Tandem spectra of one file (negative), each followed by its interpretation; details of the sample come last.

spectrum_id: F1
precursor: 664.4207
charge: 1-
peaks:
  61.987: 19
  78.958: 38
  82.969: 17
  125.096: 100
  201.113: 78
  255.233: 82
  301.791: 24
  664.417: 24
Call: Ion formula C33H63NO10P-; adduct and structure open. Elutes at 1.7 min. Energy setting: 40.
Annotated peaks: 125.096: C8H13O- | 201.113: C10H17O4- | 255.233: C16H31O2- | 664.417: C33H63NO10P- precursor

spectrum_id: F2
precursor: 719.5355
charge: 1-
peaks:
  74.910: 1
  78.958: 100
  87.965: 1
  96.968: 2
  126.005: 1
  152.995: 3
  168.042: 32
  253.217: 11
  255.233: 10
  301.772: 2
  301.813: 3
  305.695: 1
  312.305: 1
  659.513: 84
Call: Lipid: SM 32:1;O2 (C37H75N2O6P, [M+HCOO]-). Only the total of carbons and double bonds is known. Elutes at 4.5 min. Energy setting: 40.
Annotated peaks: 168.042: C4H11NO4P- | 253.217: C16H29O2- | 255.233: C16H31O2- | 659.513: C36H72N2O6P- (loss of C2H4O2)

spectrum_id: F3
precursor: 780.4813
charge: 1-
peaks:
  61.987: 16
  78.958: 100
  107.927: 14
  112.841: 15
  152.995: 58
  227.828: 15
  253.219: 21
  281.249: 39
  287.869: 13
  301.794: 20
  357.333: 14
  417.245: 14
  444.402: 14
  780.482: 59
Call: Ion formula C40H72NNaO10P-; adduct and structure open. Likely class: Glycerophospholipids. This ion alone may not settle the call. Elutes at 4.5 min. Energy setting: 40.
Annotated peaks: 78.958: O3P- | 281.249: C18H33O2- | 417.245: C31H31N-• | 780.482: C40H72NNaO10P- precursor

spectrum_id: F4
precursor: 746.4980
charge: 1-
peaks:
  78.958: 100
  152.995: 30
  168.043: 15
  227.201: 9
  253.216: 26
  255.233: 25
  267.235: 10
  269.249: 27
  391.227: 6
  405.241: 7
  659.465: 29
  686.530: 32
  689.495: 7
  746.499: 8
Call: phosphatidylserine; PS 16:1_17:0; C39H74NO10P; [M-H]-. Chain lengths come from the fragments; sn-positions and double-bond positions are open. Elutes at 4.6 min. Energy setting: 40.
Annotated peaks: 152.995: C3H6O5P- | 168.043: C4H11NO4P- | 227.201: C14H27O2- | 253.216: C16H29O2- | 255.233: C16H31O2- | 269.249: C17H33O2- | 391.227: C26H31O3- | 405.241: C20H38O6P- | 659.465: C36H68O8P- (loss of C3H5NO2) | 746.499: C39H73NO10P- precursor

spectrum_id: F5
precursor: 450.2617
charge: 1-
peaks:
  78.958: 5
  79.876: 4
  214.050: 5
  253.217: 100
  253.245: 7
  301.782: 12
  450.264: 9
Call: Level 3: LPE 16:1 | C21H42NO7P | [M-H]-. Elutes at 1.1 min. Energy setting: 40.
Annotated peaks: 253.217: C16H29O2- | 450.264: C21H41NO7P- precursor

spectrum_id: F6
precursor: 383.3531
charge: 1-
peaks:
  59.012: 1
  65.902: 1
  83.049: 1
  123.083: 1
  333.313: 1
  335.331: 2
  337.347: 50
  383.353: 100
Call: Ion formula C24H47O3-; adduct and structure open. Likely class: Fatty Acyls. Elutes at 3.8 min. Energy setting: 40.
Annotated peaks: 335.331: C23H43O- (loss of CH4O2) | 337.347: C23H45O- (loss of CH2O2) | 383.353: C24H47O3- precursor

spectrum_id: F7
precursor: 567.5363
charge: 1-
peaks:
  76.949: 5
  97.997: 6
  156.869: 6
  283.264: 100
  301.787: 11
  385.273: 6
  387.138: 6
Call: Ion formula C36H71O4-; adduct and structure open. Elutes at 3.5 min. Energy setting: 40.
Annotated peaks: 283.264: C18H35O2-

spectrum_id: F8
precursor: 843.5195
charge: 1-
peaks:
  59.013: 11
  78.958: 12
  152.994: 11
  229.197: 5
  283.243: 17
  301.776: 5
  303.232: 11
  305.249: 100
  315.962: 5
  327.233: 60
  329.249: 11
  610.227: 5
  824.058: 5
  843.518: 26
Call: Lipid: PG 20:3_22:6 (C48H77O10P, [M-H]-). Double-bond positions are not determined. Elutes at 4.0 min. Energy setting: 40.
Annotated peaks: 283.243: C21H31- | 305.249: C20H33O2- | 327.233: C22H31O2- | 329.249: C22H33O2- | 843.518: C48H76O10P- precursor

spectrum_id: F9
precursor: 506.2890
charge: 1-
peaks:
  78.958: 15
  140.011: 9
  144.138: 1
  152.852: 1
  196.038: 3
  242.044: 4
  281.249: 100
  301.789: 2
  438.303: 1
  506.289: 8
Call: C24H45NO8P-; most likely C24H46NO8P as [M-H]-. No structure assigned. Elutes at 2.0 min. Energy setting: 40.
Ranked candidates for C24H46NO8P [M-H]-: 0.15 CCCCCCCCC=CCCCCCCCC(=O)OCC(COP(=O)(O)OCCN)OC=O (in silico) | 0.08 CCCCCCCCC=CCCCCCCCC(=O)OC(COC=O)COP(=O)(O)OCCN (in silico) | 0.77 something else
Annotated peaks: 140.011: C2H7NO4P- | 281.249: C18H33O2- | 506.289: C24H45NO8P- precursor

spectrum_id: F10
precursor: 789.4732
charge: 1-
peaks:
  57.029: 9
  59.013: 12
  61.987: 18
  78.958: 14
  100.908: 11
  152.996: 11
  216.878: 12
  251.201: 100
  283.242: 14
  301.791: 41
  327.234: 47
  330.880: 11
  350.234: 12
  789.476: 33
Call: Fragments are those of a phosphatidylglycerol (or its isomer BMP). Mass fits PG 16:2_22:6, C44H71O10P, as [M-H]-. Elutes at 3.6 min. Energy setting: 40.
Annotated peaks: 78.958: O3P- | 152.996: C3H6O5P- | 251.201: C16H27O2- | 283.242: C21H31- | 789.476: C44H70O10P- precursor

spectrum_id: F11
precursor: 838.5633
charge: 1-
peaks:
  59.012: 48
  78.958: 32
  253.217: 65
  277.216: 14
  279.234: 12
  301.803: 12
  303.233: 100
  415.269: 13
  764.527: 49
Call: PC 16:1_20:4, C44H78NO8P, [M+CH3COO]-; phosphatidylcholine by its class-specific fragments. Elutes at 4.7 min. Energy setting: 40.
Annotated peaks: 253.217: C16H29O2- | 277.216: C18H29O2- | 303.233: C20H31O2- | 415.269: C22H39O7-

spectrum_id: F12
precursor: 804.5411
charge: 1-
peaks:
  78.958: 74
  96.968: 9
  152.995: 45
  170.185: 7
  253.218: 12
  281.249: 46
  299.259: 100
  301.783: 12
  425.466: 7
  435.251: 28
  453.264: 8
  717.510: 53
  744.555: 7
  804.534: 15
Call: Lipid PS 36:1;O (C42H80NO11P, [M-H]-); chains and positions are not fixed. Elutes at 3.8 min. Energy setting: 40.
Annotated peaks: 152.995: C3H6O5P- | 281.249: C18H33O2- | 299.259: C18H35O3- | 435.251: C21H40O7P- | 804.534: C42H79NO11P- precursor

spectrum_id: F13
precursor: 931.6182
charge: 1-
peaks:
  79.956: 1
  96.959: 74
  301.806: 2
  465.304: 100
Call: Ion formula C54H91O8S2-; adduct and structure open. This ion alone may not settle the call. Elutes at 3.1 min. Energy setting: 40.
Annotated peaks: 465.304: C27H45O4S-

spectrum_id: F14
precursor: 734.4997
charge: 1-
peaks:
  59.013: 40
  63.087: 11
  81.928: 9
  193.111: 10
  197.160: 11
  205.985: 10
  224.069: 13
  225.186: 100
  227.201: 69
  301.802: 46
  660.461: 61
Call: Level 3: PC 14:0_14:1 | C36H70NO8P | [M+CH3COO]-. Elutes at 4.2 min. Energy setting: 40.
Annotated peaks: 193.111: C11H15NO2-• | 205.985: C5H5NO6P- | 224.069: C7H15NO5P- | 225.186: C14H25O2- | 227.201: C14H27O2- | 660.461: C35H67NO8P- (loss of C3H6O2)

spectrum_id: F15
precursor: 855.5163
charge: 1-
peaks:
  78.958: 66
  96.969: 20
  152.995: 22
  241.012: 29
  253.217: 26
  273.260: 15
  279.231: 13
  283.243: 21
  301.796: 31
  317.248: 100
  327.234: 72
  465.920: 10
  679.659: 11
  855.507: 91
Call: Level 3: PG 21:4_22:6 | C49H77O10P | [M-H]-. Elutes at 4.0 min. Energy setting: 40.
Annotated peaks: 96.969: H2O4P- | 152.995: C3H6O5P- | 241.012: C6H10O8P- | 253.217: C16H29O2- | 283.243: C21H31- | 317.248: C21H33O2-

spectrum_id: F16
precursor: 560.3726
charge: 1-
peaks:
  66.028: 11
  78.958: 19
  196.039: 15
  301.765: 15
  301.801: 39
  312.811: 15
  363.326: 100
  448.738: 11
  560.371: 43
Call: LPE 24:2, C29H56NO7P, [M-H]-; lysophosphatidylethanolamine by its class-specific fragments. The chain is known only by its carbons and double bonds. Elutes at 3.5 min. Energy setting: 40.
Annotated peaks: 196.039: C5H11NO5P- | 363.326: C24H43O2- | 560.371: C29H55NO7P- precursor

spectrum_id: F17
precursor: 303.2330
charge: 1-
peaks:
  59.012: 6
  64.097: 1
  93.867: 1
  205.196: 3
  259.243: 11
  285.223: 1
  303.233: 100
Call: C20H31O2-; most likely C20H32O2 as [M-H]-. No structure assigned. Elutes at 2.2 min. Energy setting: 40.
Annotated peaks: 205.196: C15H25- (loss of C5H6O2) | 259.243: C19H31- (loss of CO2) | 285.223: C20H29O- (loss of H2O) | 303.233: C20H31O2- precursor

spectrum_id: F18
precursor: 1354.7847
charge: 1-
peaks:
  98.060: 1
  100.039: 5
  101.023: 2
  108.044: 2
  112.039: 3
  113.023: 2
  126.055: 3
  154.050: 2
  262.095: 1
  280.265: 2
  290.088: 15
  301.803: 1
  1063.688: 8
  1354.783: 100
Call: Ion formula C65H116N3O26-; adduct and structure open. Elutes at 4.0 min. Energy setting: 40.
Annotated peaks: 100.039: C4H6NO2- | 113.023: C3H3N3O2-• | 154.050: C7H8NO3- | 280.265: C18H34NO- | 290.088: C11H16NO8- | 1063.688: C54H99N2O18- | 1354.783: C65H116N3O26- precursor

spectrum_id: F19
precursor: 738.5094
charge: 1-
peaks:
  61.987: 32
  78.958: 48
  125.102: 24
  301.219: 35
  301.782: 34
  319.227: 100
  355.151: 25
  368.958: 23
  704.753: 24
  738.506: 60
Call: Ion formula C41H73NO8P-; adduct and structure open. Elutes at 4.2 min. Energy setting: 40.
Annotated peaks: 78.958: O3P- | 319.227: C20H31O3- | 738.506: C41H73NO8P- precursor

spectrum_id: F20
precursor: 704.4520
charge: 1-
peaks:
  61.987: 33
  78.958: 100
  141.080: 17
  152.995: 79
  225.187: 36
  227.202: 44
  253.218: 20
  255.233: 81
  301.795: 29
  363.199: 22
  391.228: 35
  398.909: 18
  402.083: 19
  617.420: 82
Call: phosphatidylserine; PS 14:0_16:1; C36H68NO10P; [M-H]-. Double-bond positions are not determined. Elutes at 3.9 min. Energy setting: 40.
Annotated peaks: 152.995: C3H6O5P- | 253.218: C16H29O2- | 255.233: C16H31O2- | 363.199: C27H25N-•

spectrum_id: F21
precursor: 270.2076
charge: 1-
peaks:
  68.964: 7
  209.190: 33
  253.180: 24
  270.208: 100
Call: Ion formula C15H28NO3-; adduct and structure open. Elutes at 0.5 min. Energy setting: 40.
Annotated peaks: 209.190: C14H25O- (loss of CH3NO2) | 253.180: C15H25O3- (loss of NH3) | 270.208: C15H28NO3- precursor

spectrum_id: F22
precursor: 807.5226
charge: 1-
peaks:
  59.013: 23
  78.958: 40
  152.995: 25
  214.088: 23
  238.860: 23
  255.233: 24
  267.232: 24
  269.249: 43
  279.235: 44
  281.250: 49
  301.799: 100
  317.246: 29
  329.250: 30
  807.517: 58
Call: Lipid: PG 17:1_22:5 (C45H77O10P, [M-H]-). Elutes at 4.1 min. Energy setting: 40.
Annotated peaks: 78.958: O3P- | 152.995: C3H6O5P- | 255.233: C16H31O2- | 267.232: C17H31O2- | 269.249: C17H33O2- | 807.517: C45H76O10P- precursor

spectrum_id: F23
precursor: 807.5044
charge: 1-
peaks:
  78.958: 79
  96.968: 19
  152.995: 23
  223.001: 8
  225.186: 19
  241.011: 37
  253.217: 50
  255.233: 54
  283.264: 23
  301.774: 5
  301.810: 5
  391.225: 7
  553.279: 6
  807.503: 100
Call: Lipid: PI 32:1 (C41H77O13P, [M-H]-). Elutes at 4.3 min. Energy setting: 40.
Annotated peaks: 152.995: C3H6O5P- | 223.001: C6H8O7P- | 225.186: C14H25O2- | 241.011: C6H10O8P- | 253.217: C16H29O2- | 255.233: C16H31O2- | 283.264: C18H35O2- | 391.225: C19H36O6P- | 553.279: C25H46O11P- | 807.503: C41H76O13P- precursor

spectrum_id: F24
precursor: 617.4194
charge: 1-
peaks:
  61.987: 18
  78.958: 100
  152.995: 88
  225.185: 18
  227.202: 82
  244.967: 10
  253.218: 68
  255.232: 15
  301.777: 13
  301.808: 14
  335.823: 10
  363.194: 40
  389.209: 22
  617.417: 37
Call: phosphatidic acid; PA 14:0_16:1; C33H63O8P; [M-H]-. Elutes at 4.2 min. Energy setting: 40.
Annotated peaks: 152.995: C3H6O5P- | 225.185: C14H25O2- | 227.202: C14H27O2- | 253.218: C16H29O2- | 255.232: C16H31O2- | 363.194: C17H32O6P- | 389.209: C19H34O6P- | 617.417: C33H62O8P- precursor

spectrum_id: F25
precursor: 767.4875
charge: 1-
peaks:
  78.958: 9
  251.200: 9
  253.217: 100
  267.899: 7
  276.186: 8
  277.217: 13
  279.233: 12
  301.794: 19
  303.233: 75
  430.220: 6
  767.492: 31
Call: C42H72O10P-; most likely C42H73O10P as [M-H]-. No structure assigned. Elutes at 3.8 min. Energy setting: 40.
Annotated peaks: 253.217: C16H29O2- | 277.217: C18H29O2- | 279.233: C18H31O2- | 303.233: C20H31O2- | 767.492: C42H72O10P- precursor

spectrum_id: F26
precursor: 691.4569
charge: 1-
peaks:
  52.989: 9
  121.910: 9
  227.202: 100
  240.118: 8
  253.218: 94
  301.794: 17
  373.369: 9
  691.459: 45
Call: Ion formula C36H68O10P-; adduct and structure open. Elutes at 3.6 min. Energy setting: 40.
Annotated peaks: 227.202: C14H27O2- | 253.218: C16H29O2- | 373.369: C23H49O3- | 691.459: C36H68O10P- precursor

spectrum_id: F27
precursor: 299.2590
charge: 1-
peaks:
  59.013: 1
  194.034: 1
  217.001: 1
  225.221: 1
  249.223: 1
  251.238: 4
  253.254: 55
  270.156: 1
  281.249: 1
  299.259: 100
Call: Ion formula C18H35O3-; adduct and structure open. Elutes at 1.7 min. Energy setting: 40.
Annotated peaks: 251.238: C17H31O- (loss of CH4O2) | 253.254: C17H33O- (loss of CH2O2) | 299.259: C18H35O3- precursor

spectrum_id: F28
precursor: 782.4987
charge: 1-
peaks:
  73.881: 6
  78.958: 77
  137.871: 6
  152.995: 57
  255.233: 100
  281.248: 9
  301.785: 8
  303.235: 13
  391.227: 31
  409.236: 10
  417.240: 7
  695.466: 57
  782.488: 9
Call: C42H73NO10P-; most likely C42H74NO10P as [M-H]-. No structure assigned. Elutes at 4.4 min. Energy setting: 40.
Annotated peaks: 255.233: C16H31O2- | 281.248: C18H33O2- | 391.227: C26H31O3- | 409.236: C19H38O7P- | 417.240: C21H38O6P- | 695.466: C39H68O8P- (loss of C3H5NO2) | 782.488: C42H73NO10P- precursor

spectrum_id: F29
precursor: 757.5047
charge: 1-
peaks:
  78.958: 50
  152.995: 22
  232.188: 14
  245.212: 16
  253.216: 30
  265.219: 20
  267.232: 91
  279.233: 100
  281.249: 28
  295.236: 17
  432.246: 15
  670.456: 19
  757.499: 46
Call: Level 3: PG 17:1_18:2 | C41H75O10P | [M-H]-. Elutes at 4.0 min. Energy setting: 40.
Annotated peaks: 152.995: C3H6O5P- | 245.212: C14H29O3- | 253.216: C16H29O2- | 267.232: C17H31O2- | 279.233: C18H31O2- | 670.456: C37H67O8P-• | 757.499: C41H74O10P- precursor

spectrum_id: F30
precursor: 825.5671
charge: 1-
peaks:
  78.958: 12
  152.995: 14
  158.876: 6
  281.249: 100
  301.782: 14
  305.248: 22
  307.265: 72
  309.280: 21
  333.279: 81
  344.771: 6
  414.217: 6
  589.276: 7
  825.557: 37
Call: Lipid: PG 40:4 (C46H83O10P, [M-H]-). Sum composition; the individual chains are not resolved. Elutes at 4.9 min. Energy setting: 40.
Annotated peaks: 78.958: O3P- | 152.995: C3H6O5P- | 281.249: C18H33O2- | 305.248: C20H33O2- | 307.265: C20H35O2- | 309.280: C20H37O2- | 333.279: C22H37O2- | 825.557: C46H82O10P- precursor

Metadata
Sample origin: Homo sapiens
MS platform: Thermo Q Exactive HF hybrid Orbitrap
Study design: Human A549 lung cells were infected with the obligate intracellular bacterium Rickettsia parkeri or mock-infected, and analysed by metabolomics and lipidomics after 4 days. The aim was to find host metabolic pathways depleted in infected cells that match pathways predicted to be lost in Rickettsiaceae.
Preparation in this study: Cells washed in PBS, scraped, extracted in ice-cold methanol with internal lipid standards; HILIC metabolomics and lipidomics on Q Exactive HF, positive and negative mode separately, full MS-ddMS2.
This injection: material: A549 cells; treatment: mock infection (DMEM only); strain: A549; time: 4 days
Dataset: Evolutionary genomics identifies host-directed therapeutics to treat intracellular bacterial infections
